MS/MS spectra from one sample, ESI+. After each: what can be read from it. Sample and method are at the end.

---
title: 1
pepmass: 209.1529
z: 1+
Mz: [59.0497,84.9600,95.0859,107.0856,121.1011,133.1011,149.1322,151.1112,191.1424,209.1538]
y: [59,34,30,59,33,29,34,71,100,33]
annotation: ["C3H7O+ loss of C10H14O",null,"C7H11+ loss of C6H10O2","C8H11+ loss of C5H10O2","C9H13+ loss of C4H8O2","C10H13+ loss of C3H8O2","C11H17+ loss of C2H4O2","C10H15O+ loss of C3H6O","C13H19O+ loss of H2O","C13H21O2+ precursor"]
Annotation: The ion is C13H21O2+. Confidence 1.00. Retention time: 8.6 min.
Chance of each structure for C13H20O2 [M+H]+: 8% CC(=O)C=CC12OC1(C)CCCC2(C)C; 4% hydroxy-beta-ionone, CC(=O)C=CC1=C(C)CC(O)CC1(C)C; 88% none of these

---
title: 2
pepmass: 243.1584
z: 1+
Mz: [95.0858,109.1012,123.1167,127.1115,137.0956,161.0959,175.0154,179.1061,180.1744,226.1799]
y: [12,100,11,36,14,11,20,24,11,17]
annotation: ["C7H11+ loss of C6H12O4","C8H13+ loss of C5H10O4","C9H15+ loss of C4H8O4","C8H15O+ loss of C5H8O3","C9H13O+ loss of C4H10O3","C11H13O+ loss of C2H10O3",null,"C11H15O2+ loss of C2H8O2",null,null]
Annotation: C13H23O4+; most likely C13H22O4 as [M+H]+. No structure assigned. Confidence 0.95. Retention time: 8.6 min.
Chance of each structure for C13H22O4 [M+H]+: 5% CCOC(=O)CC12OC(CCC1C)C(C)(C)O2; 3% ethyl 3-methyl-2-(6-oxoheptyl)oxirane-2-carboxylate, CCOC(=O)C1(CCCCCC(C)=O)OC1C; 92% none of these

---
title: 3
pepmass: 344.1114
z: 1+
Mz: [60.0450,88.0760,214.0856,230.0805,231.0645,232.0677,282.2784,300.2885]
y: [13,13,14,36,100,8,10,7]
annotation: ["C2H6NO+","C4H10NO+","C13H12NO2+ loss of C5H6O4","C13H12NO3+ loss of C5H6O3","C13H11O4+ loss of C5H7NO2",null,null,null]
Annotation: C18H18NO6+; most likely C18H17NO6 as [M+H]+. No structure assigned. Class: Pyrans. Confidence 0.90. Retention time: 8.6 min.
Chance of each structure for C18H17NO6 [M+H]+: 51% Pestalamide A, CC(CC(=O)NC(=O)c1coc(Cc2ccccc2)cc1=O)C(=O)O; 3% CC(CC(=O)O)C(=O)NC(=O)c1coc(Cc2ccccc2)cc1=O (in silico); 46% none of these

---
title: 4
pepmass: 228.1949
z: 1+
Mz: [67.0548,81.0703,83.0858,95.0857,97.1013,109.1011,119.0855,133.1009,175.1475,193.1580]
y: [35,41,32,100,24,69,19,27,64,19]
annotation: ["C5H7+ loss of C8H19NO2","C6H9+ loss of C7H17NO2","C6H11+ loss of C7H15NO2","C7H11+ loss of C6H15NO2","C7H13+ loss of C6H13NO2","C8H13+ loss of C5H13NO2","C9H11+ loss of C4H15NO2","C10H13+ loss of C3H13NO2","C13H19+ loss of 2 H2O + NH3","C13H21O+ loss of H2O + NH3"]
Annotation: The ion is C13H26NO2+. Class: Fatty Acyls. Confidence 1.00. Retention time: 8.6 min.

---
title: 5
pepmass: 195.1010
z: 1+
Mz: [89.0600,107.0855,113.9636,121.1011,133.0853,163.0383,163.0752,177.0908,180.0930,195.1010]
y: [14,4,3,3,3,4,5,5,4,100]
annotation: [null,"C8H11+ loss of C3H4O3",null,"C9H13+ loss of C2H2O3",null,null,"C10H11O2+ loss of CH4O","C11H13O2+ loss of H2O",null,"C11H15O3+ precursor"]
Annotation: The ion is C11H15O3+. Possibly formed in the source. Confidence 0.99. Retention time: 8.7 min.

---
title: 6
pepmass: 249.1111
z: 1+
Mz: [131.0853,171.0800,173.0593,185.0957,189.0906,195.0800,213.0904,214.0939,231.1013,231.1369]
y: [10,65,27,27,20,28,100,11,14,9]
annotation: ["C10H11+ loss of C4H6O4","C12H11O+ loss of C2H6O3","C11H9O2+ loss of C3H8O2","C13H13O+ loss of CH2O2 + H2O","C12H13O2+ loss of C2H4O2","C14H11O+ loss of 3 H2O","C14H13O2+ loss of 2 H2O",null,"C14H15O3+ loss of H2O",null]
Annotation: C14H17O4+; most likely C14H16O4 as [M+H]+. No structure assigned. Class: Benzopyrans. Confidence 0.98. Retention time: 8.7 min.
Chance of each structure for C14H16O4 [M+H]+: 30% 8-hydroxy-3-(4-oxopentyl)-3,4-dihydroisochromen-1-one, CC(=O)CCCC1Cc2cccc(O)c2C(=O)O1; 70% none of these

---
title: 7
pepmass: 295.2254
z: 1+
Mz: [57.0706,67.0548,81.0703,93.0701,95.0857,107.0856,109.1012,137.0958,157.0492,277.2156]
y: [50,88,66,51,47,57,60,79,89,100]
annotation: ["C4H9+","C5H7+","C6H9+","C7H9+","C7H11+","C8H11+ loss of C10H20O3","C8H13+ loss of C10H18O3","C9H13O+ loss of C9H18O2",null,"C18H29O2+ loss of H2O"]
Annotation: The ion is C18H31O3+. Confidence 1.00. Retention time: 8.8 min.

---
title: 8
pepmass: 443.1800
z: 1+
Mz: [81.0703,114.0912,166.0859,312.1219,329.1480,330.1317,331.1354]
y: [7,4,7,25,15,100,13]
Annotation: No confident match or formula. Retention time: 8.8 min.

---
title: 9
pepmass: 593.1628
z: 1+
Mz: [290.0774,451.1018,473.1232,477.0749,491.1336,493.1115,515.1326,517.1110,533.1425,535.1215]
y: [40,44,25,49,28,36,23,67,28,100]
annotation: ["C15H14O6+•","C24H19O9+ loss of C7H10O3","C27H21O8+ loss of C4H8O4",null,"C27H23O9+ loss of C4H6O3","C26H21O10+ loss of C5H8O2","C29H23O9+ loss of C2H6O3","C28H21O10+ loss of C3H8O2","C29H25O10+ loss of C2H4O2","C28H23O11+ loss of C3H6O"]
Annotation: C31H29O12+; most likely C31H28O12 as [M+H]+. No structure assigned. Class: Naphthopyrans. Confidence 0.99. Retention time: 8.8 min.
Chance of each structure for C31H28O12 [M+H]+: 43% aurasperone C, COc1cc(OC)c2c(O)c3c(c(-c4c(O)cc5cc6c(c(O)c5c4OC)C(=O)CC(C)(O)O6)c2c1)OC(C)(O)CC3=O; 57% none of these

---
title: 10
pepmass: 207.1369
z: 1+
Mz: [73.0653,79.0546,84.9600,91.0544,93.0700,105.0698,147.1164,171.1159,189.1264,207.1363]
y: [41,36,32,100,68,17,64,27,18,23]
annotation: ["C4H9O+ loss of C9H10O","C6H7+ loss of C7H12O2",null,"C7H7+ loss of C6H12O2","C7H9+ loss of C6H10O2","C8H9+ loss of C5H10O2","C11H15+ loss of C2H4O2","C13H15+ loss of 2 H2O","C13H17O+ loss of H2O","C13H19O2+ precursor"]
Annotation: The ion is C13H19O2+. Confidence 1.00. Retention time: 8.9 min.

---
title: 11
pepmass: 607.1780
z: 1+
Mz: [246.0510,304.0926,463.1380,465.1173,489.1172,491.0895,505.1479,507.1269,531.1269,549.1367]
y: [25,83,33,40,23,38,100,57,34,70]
annotation: ["C13H10O5+•","C16H16O6+•","C26H23O8+ loss of C6H8O4","C25H21O9+ loss of C7H10O3","C27H21O9+ loss of C5H10O3",null,"C28H25O9+ loss of C4H6O3","C27H23O10+ loss of C5H8O2","C29H23O10+ loss of C3H8O2","C29H25O11+ loss of C3H6O"]
Annotation: The ion is C32H31O12+. Class: Naphthopyrans. Confidence 0.98. Retention time: 9.0 min.

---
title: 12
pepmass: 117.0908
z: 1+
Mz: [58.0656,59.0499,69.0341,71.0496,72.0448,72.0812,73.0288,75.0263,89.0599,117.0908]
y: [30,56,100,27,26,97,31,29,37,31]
annotation: [null,"C3H7O+ loss of C3H6O","C4H5O+ loss of C2H8O","C4H7O+ loss of C2H6O",null,null,"C3H5O2+ loss of C3H8",null,"C4H9O2+ loss of C2H4","C6H13O2+ precursor"]
Annotation: The ion is C6H13O2+. Confidence 0.97. Retention time: 9.1 min.

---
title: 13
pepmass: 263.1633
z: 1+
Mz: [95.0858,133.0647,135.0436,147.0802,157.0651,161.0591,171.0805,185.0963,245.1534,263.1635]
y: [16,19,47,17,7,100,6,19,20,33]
annotation: ["C7H11+ loss of C9H12O3","C9H9O+ loss of C7H14O2","C8H7O2+ loss of C8H16O","C10H11O+ loss of C6H12O2",null,"C10H9O2+ loss of C6H14O",null,"C13H13O+ loss of C3H10O2","C16H21O2+ loss of H2O","C16H23O3+ precursor"]
Annotation: The ion is C16H23O3+. Confidence 1.00. Retention time: 9.1 min.

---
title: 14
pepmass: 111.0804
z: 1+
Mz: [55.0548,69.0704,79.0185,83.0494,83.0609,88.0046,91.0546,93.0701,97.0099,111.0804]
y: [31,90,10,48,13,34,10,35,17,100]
annotation: ["C4H7+ loss of C3H4O","C5H9+ loss of C2H2O",null,"C5H7O+ loss of C2H4",null,null,null,"C7H9+ loss of H2O",null,"C7H11O+ precursor"]
Annotation: The ion is C7H11O+. Confidence 0.99. Retention time: 9.1 min.
Chance of each structure for C7H10O [M+H]+: 5% 4-methylhexa-3,5-dien-2-one, C=CC(C)=CC(C)=O; 5% hepta-3,5-dien-2-one, CC=CC=CC(C)=O; 90% none of these

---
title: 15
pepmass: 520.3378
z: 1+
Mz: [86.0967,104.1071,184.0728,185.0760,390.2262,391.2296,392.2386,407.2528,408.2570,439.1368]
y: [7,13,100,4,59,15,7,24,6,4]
annotation: ["C5H12N+","C5H14NO+","C5H15NO4P+",null,null,null,null,null,null,null]
Annotation: Level 3: LPC 18:2 | C26H50NO7P | [M+H]+. Retention time: 9.2 min.

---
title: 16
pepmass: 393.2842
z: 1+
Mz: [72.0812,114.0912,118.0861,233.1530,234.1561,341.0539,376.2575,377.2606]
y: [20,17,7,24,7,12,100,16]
annotation: ["C4H10N+","C6H12NO+","C5H12NO2+","C15H21O2+ loss of C6H16N4O",null,null,"C21H34N3O3+ loss of NH3",null]
Annotation: Tentative composition C21H37N4O3+. Confidence 0.89. Retention time: 9.2 min.

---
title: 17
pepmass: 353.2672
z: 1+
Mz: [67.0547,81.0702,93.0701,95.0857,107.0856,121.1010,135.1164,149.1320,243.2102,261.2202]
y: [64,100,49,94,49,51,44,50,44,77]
annotation: ["C5H7+","C6H9+","C7H9+","C7H11+","C8H11+","C9H13+","C10H15+","C11H17+","C18H27+ loss of C3H10O4","C18H29O+ loss of C3H8O3"]
Annotation: Lipid MG 18:3 (C21H36O4, [M+H]+); chains and positions are not fixed. Confidence 0.93. Retention time: 9.2 min.

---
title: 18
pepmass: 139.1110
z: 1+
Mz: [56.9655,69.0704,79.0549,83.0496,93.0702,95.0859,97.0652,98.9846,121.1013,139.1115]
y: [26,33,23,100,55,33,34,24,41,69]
annotation: [null,"C5H9+ loss of C4H6O","C6H7+ loss of C3H8O","C5H7O+ loss of C4H8","C7H9+ loss of C2H6O","C7H11+ loss of C2H4O","C6H9O+ loss of C3H6",null,"C9H13+ loss of H2O","C9H15O+ precursor"]
Annotation: The ion is C9H15O+. Confidence 1.00. Retention time: 9.3 min.

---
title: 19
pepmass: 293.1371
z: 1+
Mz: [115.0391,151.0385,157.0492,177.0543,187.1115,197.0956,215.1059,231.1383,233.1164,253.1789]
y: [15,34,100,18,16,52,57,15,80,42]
annotation: ["C5H7O3+ loss of C11H14O2","C8H7O3+ loss of C8H14O2","C7H9O4+ loss of C9H12O","C10H9O3+ loss of C6H12O2","C13H15O+ loss of C3H6O4","C14H13O+ loss of C2H8O4","C14H15O2+ loss of C2H6O3","C15H19O2+ loss of CH2O3","C14H17O3+ loss of C2H4O2",null]
Annotation: C16H21O5+; most likely C16H20O5 as [M+H]+. No structure assigned. Confidence 0.84. Retention time: 9.3 min.

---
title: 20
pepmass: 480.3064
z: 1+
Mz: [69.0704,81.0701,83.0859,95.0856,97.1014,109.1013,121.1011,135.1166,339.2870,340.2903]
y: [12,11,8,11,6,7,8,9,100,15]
annotation: ["C5H9+","C6H9+","C6H11+","C7H11+","C7H13+","C8H13+","C9H13+","C10H15+",null,null]
Annotation: Fragments are those of a lysophosphatidylethanolamine. Mass fits LPE 18:1, C23H46NO7P, as [M+H]+. Retention time: 9.3 min.

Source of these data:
Listed for the study as a whole: Bacteria, Fungi
Mass spectrometer: Q Exactive Plus
Setting: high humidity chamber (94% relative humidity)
Material: building material coupon swab
Study: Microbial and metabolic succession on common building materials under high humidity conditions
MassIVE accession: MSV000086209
